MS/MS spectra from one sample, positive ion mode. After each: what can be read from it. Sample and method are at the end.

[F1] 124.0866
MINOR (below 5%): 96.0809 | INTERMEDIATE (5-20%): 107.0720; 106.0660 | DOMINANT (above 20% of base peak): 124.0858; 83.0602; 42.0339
Ion formula C6H10N3+; adduct and structure open. Eluted at 5390 s.

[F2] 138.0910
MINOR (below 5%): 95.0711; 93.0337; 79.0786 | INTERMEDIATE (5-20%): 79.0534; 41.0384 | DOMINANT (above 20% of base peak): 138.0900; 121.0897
Ion formula C8H12NO+; adduct and structure open. Eluted at 5387 s.
Candidates, with the chance of each: 1-hydroxy-3,4,5-trimethylpyridin-1-ium, Cc1c[n+](O)cc(C)c1C as [M]+ (0.12) | 2,4,6-Trimethylpyridine 1-oxide, Cc1cc(C)[n+]([O-])c(C)c1 as [M+H]+ (0.10) | 1-hydroxy-2,4,5-trimethylpyridin-1-ium, Cc1cc(C)[n+](O)cc1C as [M]+ (0.07) | 1-hydroxy-2,3,6-trimethylpyridin-1-ium, Cc1ccc(C)[n+](O)c1C as [M]+ (0.07) | not listed (0.64)

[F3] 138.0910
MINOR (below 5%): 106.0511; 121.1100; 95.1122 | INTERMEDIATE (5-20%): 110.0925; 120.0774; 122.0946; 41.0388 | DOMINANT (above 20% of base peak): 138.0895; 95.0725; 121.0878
Not annotated. Eluted at 5308 s.

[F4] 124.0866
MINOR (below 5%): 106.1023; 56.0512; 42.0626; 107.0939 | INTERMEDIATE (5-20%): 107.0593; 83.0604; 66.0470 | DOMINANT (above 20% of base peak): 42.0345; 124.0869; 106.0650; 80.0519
C6H10N3+; most likely C6H9N3 as [M+H]+. No structure assigned. Eluted at 5358 s.
Candidates for C6H9N3 [M+H]+, with the chance of each: 2,4,6-trimethyl-1,3,5-triazine, Cc1nc(C)nc(C)n1 (0.15) | Cyanomethine, Cc1cc(N)nc(C)n1 (0.09) | 2,5-dimethylpyrimidin-4-amine, Cc1ncc(C)c(N)n1 (0.03) | not listed (0.73)

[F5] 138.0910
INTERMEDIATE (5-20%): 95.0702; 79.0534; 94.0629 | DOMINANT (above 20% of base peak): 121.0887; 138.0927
C8H12NO+; most likely C8H11NO as [M+H]+. No structure assigned. Eluted at 5350 s.
Candidates for C8H11NO [M+H]+, with the chance of each: 1-hydroxy-2-prop-2-enyl-4H-pyridine, C=CCC1=CCC=CN1O (0.07) | C=C1C=C[N+]2([O-])CCCC12 (in silico) (0.03) | not listed (0.90)

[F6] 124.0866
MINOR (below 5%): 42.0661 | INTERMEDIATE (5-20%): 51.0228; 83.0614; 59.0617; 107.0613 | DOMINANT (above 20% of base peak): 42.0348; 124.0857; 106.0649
Ion formula C6H10N3+; adduct and structure open. Eluted at 5325 s.

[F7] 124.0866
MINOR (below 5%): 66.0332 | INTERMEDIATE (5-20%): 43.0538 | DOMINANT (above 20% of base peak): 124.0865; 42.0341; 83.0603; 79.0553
Ion formula C6H10N3+; adduct and structure open. Eluted at 5421 s.

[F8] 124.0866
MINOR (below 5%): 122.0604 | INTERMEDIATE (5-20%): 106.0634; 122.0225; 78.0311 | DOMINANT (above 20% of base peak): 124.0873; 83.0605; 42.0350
Ion formula C6H10N3+; adduct and structure open. Eluted at 5357 s.

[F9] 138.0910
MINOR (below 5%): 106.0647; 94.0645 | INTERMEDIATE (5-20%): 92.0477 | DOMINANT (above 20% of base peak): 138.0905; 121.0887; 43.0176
C8H12NO+; most likely C8H11NO as [M+H]+. No structure assigned. Eluted at 5356 s.
Candidates, with the chance of each: C=C1C=C[N+]2([O-])CCCC12 as [M+H]+ (in silico) (0.13) | 2-ethyl-1-hydroxy-5-methylpyridin-1-ium, CCc1ccc(C)c[n+]1O as [M]+ (0.07) | 1-hydroxy-2-prop-2-enyl-4H-pyridine, C=CCC1=CCC=CN1O as [M+H]+ (0.07) | 3-ethyl-4-methyl-1-oxidopyridin-1-ium, CCc1c[n+]([O-])ccc1C as [M+H]+ (0.06) | not listed (0.67)

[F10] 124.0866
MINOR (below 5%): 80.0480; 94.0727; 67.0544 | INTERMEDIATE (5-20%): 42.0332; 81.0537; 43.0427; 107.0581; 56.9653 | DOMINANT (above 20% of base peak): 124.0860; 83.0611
Ion formula C6H10N3+; adduct and structure open. Eluted at 5326 s.

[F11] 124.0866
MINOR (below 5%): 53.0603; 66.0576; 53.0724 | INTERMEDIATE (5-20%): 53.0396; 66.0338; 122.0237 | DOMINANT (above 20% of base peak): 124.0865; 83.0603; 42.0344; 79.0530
Ion formula C6H10N3+; adduct and structure open. Eluted at 5389 s.

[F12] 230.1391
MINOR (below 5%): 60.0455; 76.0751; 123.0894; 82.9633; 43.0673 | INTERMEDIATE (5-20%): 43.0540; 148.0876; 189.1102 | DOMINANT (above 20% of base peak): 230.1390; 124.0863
Ion formula C12H16N5+; adduct and structure open. Eluted at 5312 s.

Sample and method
Sample origin: Homo sapiens
Instrument: 6545 Q-TOF LC/MS
Dataset: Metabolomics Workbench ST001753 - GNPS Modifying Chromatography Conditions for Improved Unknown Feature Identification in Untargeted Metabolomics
Keywords: GNPS
MassIVE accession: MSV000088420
